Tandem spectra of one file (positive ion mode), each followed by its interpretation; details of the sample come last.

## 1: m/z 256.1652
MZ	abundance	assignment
52.9821	15
57.0702	19	C4H9+ loss of C8H13N3O3
89.0597	34
93.0065	17
193.1337	80	C11H17N2O+ loss of CH5NO2
239.1396	100	C12H19N2O3+ loss of NH3
Annotation?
Ion C12H22N3O3+, likely [M+NH4]+ of C12H18N2O3; structure open. It comes off at 24.3 min. CE 40.

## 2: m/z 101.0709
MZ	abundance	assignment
55.0544	21
59.0605	100	C2H7N2+ loss of C2H2O
60.0444	6	C2H6NO+ loss of C2H3N
74.9839	4
78.8823	4
83.0493	10
86.1073	3
101.0707	10	C4H9N2O+ precursor
What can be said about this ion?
Ion C4H9N2O+, likely [M+H]+ of C4H8N2O; structure open. It comes off at 24.3 min. CE 40.

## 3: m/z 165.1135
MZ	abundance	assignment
59.0606	9	C2H7N2+ loss of C6H6N2
66.0340	10	C4H4N+ loss of C4H9N3
69.0331	3
83.0603	82	C4H7N2+ loss of C4H6N2
84.9456	5
95.0852	5
97.0887	8
101.9482	11
103.8897	4
103.9640	8
105.0694	4
107.0858	4
109.0646	5
111.9564	6
119.0856	8
124.0867	35	C6H10N3+ loss of C2H3N
137.0961	4
147.0805	6
147.1169	6
148.0870	41	C8H10N3+ loss of NH3
165.1138	100	C8H13N4+ precursor
Annotation?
Composition C8H13N4+; not identified further. Possibly formed in the source. It comes off at 24.3 min. CE 40.

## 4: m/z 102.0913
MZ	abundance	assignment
56.0497	4	C3H6N+ loss of C2H6O
57.0449	6
57.0700	4	C4H9+ loss of CH3NO
58.0653	8	C3H8N+ loss of C2H4O
60.0445	9	C2H6NO+ loss of C3H6
61.0115	3
68.9998	3
74.0600	32	C3H8NO+ loss of C2H4
74.0962	8	C4H12N+ loss of CO
102.0913	100	C5H12NO+ precursor
What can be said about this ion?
Composition C5H12NO+; not identified further. Class: Carboxylic acids and derivatives. It comes off at 24.3 min. CE 40.

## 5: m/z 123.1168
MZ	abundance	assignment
67.0543	13	C5H7+ loss of C4H8
79.0542	15	C6H7+ loss of C3H8
80.0279	8
80.0493	22
81.0697	100	C6H9+ loss of C3H6
95.0855	34	C7H11+ loss of C2H4
96.0443	12
105.0699	8
123.1166	74	C9H15+ precursor
Annotation?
Composition C9H15+; not identified further. It comes off at 24.3 min. CE 40.

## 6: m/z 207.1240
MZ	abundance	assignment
66.0340	5	C4H4N+ loss of C6H11N3O
73.0652	2
83.0602	35	C4H7N2+ loss of C6H8N2O
84.0445	6	C4H6NO+ loss of C6H9N3
115.9640	17
116.9719	4
124.0869	28	C6H10N3+ loss of C4H5NO
125.0709	3
133.9749	4
137.0963	2
148.0869	33	C8H10N3+ loss of C2H5NO
165.1133	100	C8H13N4+ loss of C2H2O
165.9904	2
166.0972	20	C8H12N3O+ loss of C2H3N
184.0017	4
189.1637	2
207.1238	38	C10H15N4O+ precursor
Identity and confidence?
Composition C10H15N4O+; not identified further. It comes off at 24.3 min. CE 40.

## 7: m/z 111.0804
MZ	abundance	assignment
55.0180	11	C3H3O+ loss of C4H8
55.0543	37	C4H7+ loss of C3H4O
56.9400	7
69.0698	79	C5H9+ loss of C2H2O
83.0491	9	C5H7O+ loss of C2H4
83.0604	23
83.0857	9	C6H11+ loss of CO
93.0700	27	C7H9+ loss of H2O
111.0804	100	C7H11O+ precursor
What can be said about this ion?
Composition C7H11O+; not identified further. It comes off at 24.3 min. CE 40.

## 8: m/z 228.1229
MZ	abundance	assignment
57.0700	17	C4H9+ loss of C7H9NO4
67.0544	20	C5H7+ loss of C6H11NO4
69.0333	20	C4H5O+ loss of C7H13NO3
81.0700	21	C6H9+ loss of C5H9NO4
83.0851	18	C6H11+ loss of C5H7NO4
95.0856	33	C7H11+ loss of C4H7NO4
97.1008	16	C7H13+ loss of C4H5NO4
105.0330	13	C7H5O+ loss of C4H13NO3
109.1010	28	C8H13+ loss of C3H5NO4
112.0764	13	C6H10NO+ loss of C5H8O3
137.0962	14	C9H13O+ loss of C2H5NO3
144.1754	25
149.0595	17	C9H9O2+ loss of C2H9NO2
175.1477	18
182.1178	32	C10H16NO2+ loss of CH2O2
210.1122	100	C11H16NO3+ loss of H2O
228.1229	67	C11H18NO4+ precursor
Which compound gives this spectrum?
Composition C11H18NO4+; not identified further. It comes off at 24.3 min. CE 40.

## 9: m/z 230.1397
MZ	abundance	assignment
58.0651	5	C3H8N+ loss of C9H8N4
82.9037	2
107.0599	4	C6H7N2+ loss of C6H9N3
124.0867	2	C6H10N3+ loss of C6H6N2
148.0866	29	C8H10N3+ loss of C4H6N2
172.0870	3	C10H10N3+ loss of C2H6N2
189.1120	2
230.1398	100	C12H16N5+ precursor
What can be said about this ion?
Composition C12H16N5+; not identified further. Class: Diazines. It comes off at 24.3 min. CE 40.

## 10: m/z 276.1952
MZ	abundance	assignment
57.0701	13	C4H9+
161.0960	10	C11H13O+ loss of C6H13NO
177.1281	12	C12H17O+ loss of C5H9NO
178.1226	11	C11H16NO+ loss of C6H10O
217.1593	8	C15H21O+ loss of C2H5NO
220.1350	5
230.9585	8
233.1903	13	C16H25O+ loss of HNCO
234.1848	100	C15H24NO+ loss of C2H2O
242.7997	5
276.1967	26	C17H26NO2+ precursor
Best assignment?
Composition C17H26NO2+; not identified further. It comes off at 24.3 min. CE 40.
Ranked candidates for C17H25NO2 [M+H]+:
CC(C)(C)c1cc(C2CC(=O)N2)cc(C(C)(C)C)c1O (in silico), p=10%
3-(3,5-ditert-butyl-2-hydroxyphenyl)prop-2-enamide, CC(C)(C)c1cc(C=CC(N)=O)c(O)c(C(C)(C)C)c1, p=3%
other, p=87%

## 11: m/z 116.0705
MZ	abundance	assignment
55.0544	15	C4H7+ loss of CH3NO2
59.9902	15
70.0651	49	C4H8N+ loss of CH2O2
71.9383	13
72.0807	40	C4H10N+ loss of CO2
73.0648	19	C4H9O+ loss of HNCO
74.0961	31
74.9373	21
88.0213	20
88.0756	22	C4H10NO+ loss of CO
88.8714	12
108.0253	12
116.0707	100	C5H10NO2+ precursor
What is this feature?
Composition C5H10NO2+; not identified further. It comes off at 24.3 min. CE 40.
Ranked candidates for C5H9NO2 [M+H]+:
Proline, O=C(O)C1CCCN1, p=19%
other, p=81%

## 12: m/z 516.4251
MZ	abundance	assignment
57.0700	65	C4H9+
67.0543	10	C5H7+
71.0856	13	C5H11+
81.0699	7	C6H9+
85.1013	9	C6H13+
95.0855	9	C7H11+
109.1012	8	C8H13+
116.8740	4
127.1115	27	C8H15O+
144.8475	3
155.1433	9	C10H19O+
193.9877	4
292.8160	4
327.2523	54	C19H35O4+ loss of C10H23NO2
355.2836	100	C21H39O4+ loss of C8H19NO2
430.0674	4
What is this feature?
Ion C29H58NO6+, likely [M+NH4]+ of C29H54O6; structure open. It comes off at 24.3 min. CE 40.

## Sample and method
Instrument: Thermo Q Exactive HF-X Orbitrap
Sample metadata: method: data-dependent MS/MS, positive mode; run type: pooled QC; chromatography: HILIC; SeQuant ZIC- pHILIC (150 x 2.1mm,5um); material: Brain
Project: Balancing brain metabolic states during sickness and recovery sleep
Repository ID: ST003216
